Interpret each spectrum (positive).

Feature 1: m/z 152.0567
56.965:1.3  101.026:0.7  106.004:0.8  109.051:1.7 [C4H5N4+ (loss of HNCO)]  110.035:8.9 [C4H4N3O+ (loss of CH2N2)]  128.046:5.3  128.986:1.7  129.021:2.3  134.046:1.3 [C5H4N5+ (loss of H2O)]  135.030:11.0 [C5H3N4O+ (loss of NH3)]  146.997:1.9  152.057:100.0 [C5H6N5O+ precursor]
Call: C5H5N5O, seen as [M+H]+. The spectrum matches guanine, c1(=O)nc(N)[nH]c2nc[nH]c12 (MSI level 2). Class: Imidazopyrimidines. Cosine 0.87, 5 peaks. Retention time: 133 s.

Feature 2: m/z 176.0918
57.034:5.0 [C3H5O+]  85.029:63.9 [C4H5O2+ (loss of C3H9NO2)]  130.086:100.0 [C6H12NO2+ (loss of CH2O2)]  131.034:3.4  158.081:3.6  176.092:17.0 [C7H14NO4+ precursor]
Call: Likely formula C7H13NO4 ([M+H]+, ion C7H14NO4+). Confidence 0.98. Retention time: 249 s.
Chance of each structure for C7H13NO4 [M+H]+: 2-(dimethylamino)pentanedioic acid, CN(C)C(CCC(=O)O)C(=O)O, p=0.18; 2-(ethylamino)pentanedioic acid, CCNC(CCC(=O)O)C(=O)O, p=0.04; none of these, p=0.78

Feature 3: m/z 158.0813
54.947:0.9  55.994:0.5  57.034:0.6  69.034:2.5 [C4H5O+ (loss of C3H7NO2)]  70.942:1.0  72.045:9.9 [C3H6NO+ (loss of C4H6O2)]  84.045:4.2 [C4H6NO+ (loss of C3H6O2)]  85.029:16.6 [C4H5O2+ (loss of C3H7NO)]  88.953:0.8  97.008:1.6  98.941:0.6  98.976:0.9  106.992:0.9  111.969:6.9  112.075:1.5 [C6H10NO+ (loss of CH2O2)]  125.002:2.8  129.979:2.6  130.050:2.4 [C5H8NO3+ (loss of C2H4)]  130.086:11.3 [C6H12NO2+ (loss of CO)]  140.071:0.9 [C7H10NO2+ (loss of H2O)]  158.081:100.0 [C7H12NO3+ precursor]
Call: The ion is C7H12NO3+. Possibly formed in the source. Confidence 0.99. Retention time: 132 s.

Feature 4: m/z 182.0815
70.085:4.4  81.080:4.8  91.054:42.1 [C7H7+ (loss of C2H5NO3)]  95.049:19.6 [C6H7O+ (loss of C3H5NO2)]  119.049:37.1 [C8H7O+ (loss of CH5NO2)]  123.044:47.0 [C7H7O2+ (loss of C2H5NO)]  136.076:100.0 [C8H10NO+ (loss of CH2O2)]  147.045:7.9 [C9H7O2+ (loss of H2O + NH3)]  149.046:4.8  165.055:69.0 [C9H9O3+ (loss of NH3)]  175.040:4.4  176.980:6.4  177.819:4.7  182.081:7.9 [C9H12NO3+ precursor]
Call: [M+H]+ of Tyrosine (C9H11NO3); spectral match. NC(Cc1ccc(O)cc1)C(=O)O. Compound class: Carboxylic acids and derivatives. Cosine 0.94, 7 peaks. Retention time: 185 s.

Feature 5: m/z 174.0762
72.045:26.7 [C3H6NO+]  84.044:5.8 [C4H6NO+ (loss of C3H6O3)]  100.039:31.6 [C4H6NO2+ (loss of C3H6O2)]  100.076:22.7 [C5H10NO+ (loss of C2H2O3)]  128.071:100.0 [C6H10NO2+ (loss of CH2O2)]  132.903:3.3  156.066:8.7 [C7H10NO3+ (loss of H2O)]  174.076:87.1 [C7H12NO4+ precursor]
Call: The ion is C7H12NO4+. Confidence 0.99. Retention time: 165 s.

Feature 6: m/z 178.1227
58.066:17.3 [C3H8N+]  59.073:2.5  91.054:47.4 [C7H7+ (loss of C4H9NO)]  119.049:40.8 [C8H7O+ (loss of C3H9N)]  178.123:100.0 [C11H16NO+ precursor]
Call: The ion is C11H16NO+. Confidence 1.00. Retention time: 169 s.
Chance of each structure for C11H16NO [M]+: (3-formylphenyl)methyl-trimethylazanium, C[N+](C)(C)Cc1cccc(C=O)c1, p=0.34; (2-formylphenyl)methyl-trimethylazanium, C[N+](C)(C)Cc1ccccc1C=O, p=0.27; trimethyl(phenacyl)azanium, C[N+](C)(C)CC(=O)c1ccccc1, p=0.16; (4-formylphenyl)methyl-trimethylazanium, C[N+](C)(C)Cc1ccc(C=O)cc1, p=0.04; none of these, p=0.19

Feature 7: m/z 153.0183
51.023:3.4 [C4H3+]  69.034:2.6 [C4H5O+ (loss of C3O3)]  70.942:2.9  79.018:34.7 [C5H3O+ (loss of C2H2O3)]  88.952:1.6  88.990:1.2  97.029:5.9 [C5H5O2+ (loss of C2O2)]  102.022:3.6  107.002:4.8  107.013:15.0  111.969:2.9  125.023:10.4 [C6H5O3+ (loss of CO)]  129.978:1.2  130.017:5.3  143.034:16.9  153.019:100.0 [C7H5O4+ precursor]
Call: Best structure, with high confidence: Gallic acid, O=C(O)c1cc(O)c(O)c(O)c1 (C7H6O5, [M+H-H2O]+). Class: Benzene and substituted derivatives. Confidence 0.96. Retention time: 259 s.
Chance of each structure for C7H6O5 [M+H-H2O]+: Gallic acid, O=C(O)c1cc(O)c(O)c(O)c1, p=0.96; none of these, p=0.04

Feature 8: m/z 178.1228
58.065:21.6 [C3H8N+]  59.073:6.4  75.063:5.1  77.932:6.0  91.054:48.1 [C7H7+ (loss of C4H9NO)]  119.049:49.7 [C8H7O+ (loss of C3H9N)]  178.123:100.0 [C11H16NO+ precursor]
Call: The ion is C11H16NO+. Confidence 1.00. Retention time: 96 s.
Chance of each structure for C11H16NO [M]+: (3-formylphenyl)methyl-trimethylazanium, C[N+](C)(C)Cc1cccc(C=O)c1, p=0.34; (2-formylphenyl)methyl-trimethylazanium, C[N+](C)(C)Cc1ccccc1C=O, p=0.27; trimethyl(phenacyl)azanium, C[N+](C)(C)CC(=O)c1ccccc1, p=0.16; (4-formylphenyl)methyl-trimethylazanium, C[N+](C)(C)Cc1ccc(C=O)cc1, p=0.04; none of these, p=0.19

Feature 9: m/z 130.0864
57.034:14.7 [C3H5O+ (loss of C3H7NO)]  84.044:7.5 [C4H6NO+ (loss of C2H6O)]  84.081:3.8  85.029:100.0 [C4H5O2+ (loss of C2H7N)]  87.004:15.4  88.076:3.6  88.953:12.0  97.008:19.8  102.022:5.5  107.001:6.9  112.076:8.5 [C6H10NO+ (loss of H2O)]  113.964:3.9  130.087:24.2 [C6H12NO2+ precursor]
Call: The ion is C6H12NO2+. Confidence 1.00. Retention time: 251 s.

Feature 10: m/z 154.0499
55.935:1.0  65.039:5.9 [C5H5+ (loss of C2H3NO3)]  68.943:0.7  80.050:7.7 [C5H6N+ (loss of C2H2O3)]  92.050:3.4 [C6H6N+ (loss of CH2O3)]  93.034:2.4 [C6H5O+ (loss of CH3NO2)]  108.045:21.2 [C6H6NO+ (loss of CH2O2)]  109.053:1.0  110.060:3.4 [C6H8NO+ (loss of CO2)]  111.044:4.1 [C6H7O2+ (loss of HNCO)]  116.966:6.0  124.040:0.8  130.982:19.8  135.946:0.8  136.039:16.9 [C7H6NO2+ (loss of H2O)]  154.050:100.0 [C7H8NO3+ precursor]
Call: Likely formula C7H7NO3 ([M+H]+, ion C7H8NO3+). Class: Benzene and substituted derivatives. Confidence 1.00. Retention time: 142 s.
Chance of each structure for C7H7NO3 [M+H]+: 5-Aminosalicylic acid, Nc1ccc(O)c(C(=O)O)c1, p=0.21; 3-amino-4-hydroxybenzoic acid, Nc1cc(C(=O)O)ccc1O, p=0.05; 4-hydroxy-3-hydroxyiminocyclohexa-1,5-diene-1-carbaldehyde, O=CC1=CC(=NO)C(O)C=C1, p=0.05; none of these, p=0.69

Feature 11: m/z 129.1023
55.935:11.3  56.050:15.7 [C3H6N+ (loss of C3H7NO)]  84.045:100.0 [C4H6NO+ (loss of C2H7N)]  87.994:3.0  101.026:3.3  106.004:4.5  129.102:3.9 [C6H13N2O+ precursor]
Call: The ion is C6H13N2O+. Confidence 1.00. Retention time: 134 s.
Chance of each structure for C6H12N2O [M+H]+: 5-(dimethylamino)pyrrolidin-2-one, CN(C)C1CCC(=O)N1, p=0.08; 4-amino-N,N-dimethylbut-2-enamide, CN(C)C(=O)C=CCN, p=0.04; none of these, p=0.88

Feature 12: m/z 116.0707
55.018:41.8 [C3H3O+ (loss of C2H7NO)]  55.055:14.4 [C4H7+ (loss of CH3NO2)]  56.050:4.4 [C3H6N+ (loss of C2H4O2)]  56.965:27.1  57.034:3.0 [C3H5O+ (loss of C2H5NO)]  68.952:3.7  70.065:29.8 [C4H8N+ (loss of CH2O2)]  71.049:4.7 [C4H7O+ (loss of CH3NO)]  81.929:2.2  88.076:3.2 [C4H10NO+ (loss of CO)]  98.060:42.1 [C5H8NO+ (loss of H2O)]  98.096:2.5  116.071:100.0 [C5H10NO2+ precursor]
Call: The ion is C5H10NO2+. Confidence 1.00. Retention time: 168 s.

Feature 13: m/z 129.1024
50.067:3.4  55.935:29.9  56.050:8.8 [C3H6N+ (loss of C3H7NO)]  84.045:100.0 [C4H6NO+ (loss of C2H7N)]  113.019:6.4  115.015:26.1  127.034:5.0  129.103:3.4 [C6H13N2O+ precursor]
Call: The ion is C6H13N2O+. Possibly formed in the source. Confidence 1.00. Retention time: 94 s.

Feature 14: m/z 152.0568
64.072:0.5  109.051:1.1 [C4H5N4+ (loss of HNCO)]  110.035:11.6 [C4H4N3O+ (loss of CH2N2)]  117.037:0.6  127.114:0.5  128.046:3.6  134.046:0.7 [C5H4N5+ (loss of H2O)]  135.030:12.9 [C5H3N4O+ (loss of NH3)]  152.057:100.0 [C5H6N5O+ precursor]
Call: guanine, C5H5N5O, [M+H]+, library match (level 2). SMILES Nc1nc(=O)c2[nH]cnc2[nH]1. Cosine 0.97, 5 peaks. Retention time: 92 s.

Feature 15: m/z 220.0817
82.065:48.0 [C5H8N+]  84.045:28.3 [C4H6NO+]  85.029:5.8 [C4H5O2+]  110.060:23.6 [C6H8NO+]  128.071:24.0 [C6H10NO2+ (loss of C2H4O4)]  156.066:51.4 [C7H10NO3+ (loss of CH2O2 + H2O)]  174.076:100.0 [C7H12NO4+ (loss of CH2O2)]  220.082:37.6 [C8H14NO6+ precursor]
Call: [M+H]+ of C8H13NO6; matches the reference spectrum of CC(NC(CCC(=O)O)C(=O)O)C(=O)O. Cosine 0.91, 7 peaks. Retention time: 92 s.

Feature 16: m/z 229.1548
58.066:2.6 [C3H8N+]  60.081:2.0 [C3H10N+]  62.955:1.4  70.065:28.4 [C4H8N+]  95.894:1.2  96.081:1.6 [C6H10N+]  114.055:1.8 [C5H8NO2+]  124.076:1.5 [C7H10NO+]  142.087:18.7 [C7H12NO2+ (loss of C4H9NO)]  150.973:1.5  194.771:1.4  212.972:1.4  229.155:100.0 [C11H21N2O3+ precursor]
Call: The ion is C11H21N2O3+. Class: Carboxylic acids and derivatives. Confidence 0.99. Retention time: 92 s.
Chance of each structure for C11H20N2O3 [M]+: Tmap, CC(C(=O)N1CCCC1C(=O)[O-])[N+](C)(C)C, p=0.30; none of these, p=0.70

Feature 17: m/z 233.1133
68.050:19.9 [C4H6N+]  72.045:4.0  84.045:18.1 [C4H6NO+]  85.029:8.5 [C4H5O2+]  96.045:21.2 [C5H6NO+]  114.055:31.7 [C5H8NO2+]  130.087:3.7  142.050:37.0 [C6H8NO3+ (loss of C3H9NO2)]  158.081:100.0 [C7H12NO3+ (loss of C2H5NO2)]  187.108:17.8 [C8H15N2O3+ (loss of CH2O2)]  188.056:3.9  233.113:30.1 [C9H17N2O5+ precursor]
Call: Likely formula C9H16N2O5 ([M+H]+, ion C9H17N2O5+). Confidence 1.00. Retention time: 136 s.

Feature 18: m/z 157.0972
55.055:3.8  65.039:4.0  67.054:5.9 [C5H7+ (loss of C2H6N2O2)]  83.049:15.3 [C5H7O+ (loss of C2H6N2O)]  83.061:6.5 [C4H7N2+ (loss of C3H6O2)]  93.034:3.8  95.049:29.2 [C6H7O+ (loss of CH6N2O)]  105.045:4.3 [C6H5N2+ (loss of CH8O2)]  111.044:12.3 [C6H7O2+ (loss of CH6N2)]  111.092:100.0 [C6H11N2+ (loss of CH2O2)]  139.039:3.9  157.097:62.3 [C7H13N2O2+ precursor]
Call: Likely formula C7H12N2O2 ([M+H]+, ion C7H13N2O2+). Confidence 0.96. Retention time: 91 s.

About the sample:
Species: Camellia sinensis
Mass spectrometer: Thermo Q-Exactive Focus
Sample: factory: China Tea (Hunan) Anhua 1st Factory Co. Ltd; treatment: Qian-liang tea; material: dark tea leaves; time: 2 years storage
Study: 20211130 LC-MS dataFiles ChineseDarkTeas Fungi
